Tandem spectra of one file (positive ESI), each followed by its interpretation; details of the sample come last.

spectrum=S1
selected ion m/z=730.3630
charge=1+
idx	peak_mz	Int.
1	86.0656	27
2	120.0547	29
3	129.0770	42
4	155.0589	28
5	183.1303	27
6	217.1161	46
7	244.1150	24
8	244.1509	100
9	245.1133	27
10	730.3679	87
C38H46F2N9O4+ fits the precursor and fragments; [M+H]+ of C38H45F2N9O4. Structure not assigned. Elutes at 3.0 min.

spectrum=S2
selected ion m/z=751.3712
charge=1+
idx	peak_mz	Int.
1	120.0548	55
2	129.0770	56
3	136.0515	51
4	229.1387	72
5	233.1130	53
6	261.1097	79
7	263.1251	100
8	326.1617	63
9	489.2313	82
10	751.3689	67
Ion C41H48FN8O5+; neutral C41H47FN8O5, RDBE 22; structure open. Elutes at 3.1 min.
Annotated peaks: 229.1387 C16H18F+; 233.1130 C9H17N2O5+; 751.3689 C41H48FN8O5+ precursor

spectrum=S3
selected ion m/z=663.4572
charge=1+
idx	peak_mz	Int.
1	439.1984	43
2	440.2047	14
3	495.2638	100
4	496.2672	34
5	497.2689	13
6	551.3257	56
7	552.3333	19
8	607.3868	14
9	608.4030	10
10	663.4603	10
[M+H]+ of Tris(2,4-di-tert-butylphenyl)phosphate (C42H63O4P); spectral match. CC(C)(C)c1ccc(OP(=O)(Oc2ccc(C(C)(C)C)cc2C(C)(C)C)Oc2ccc(C(C)(C)C)cc2C(C)(C)C)c(C(C)(C)C)c1. Belongs to Organic phosphoric acids and derivatives. Elutes at 8.4 min.
Annotated peaks: 495.2638 C30H40O4P+; 551.3257 C34H48O4P+; 663.4603 C42H64O4P+ precursor

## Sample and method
Organism or sample type: Paenibacillus
Instrument: impact HD
Study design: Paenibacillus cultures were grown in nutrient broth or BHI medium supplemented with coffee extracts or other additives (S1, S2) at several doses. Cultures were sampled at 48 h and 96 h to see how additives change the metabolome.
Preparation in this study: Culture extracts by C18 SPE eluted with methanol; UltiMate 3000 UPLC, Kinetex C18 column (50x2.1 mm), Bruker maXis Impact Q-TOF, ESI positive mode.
Treatment: coffee extract
Medium: Nutrient Broth
Material: bacterial culture extract
Time: 48 h
Data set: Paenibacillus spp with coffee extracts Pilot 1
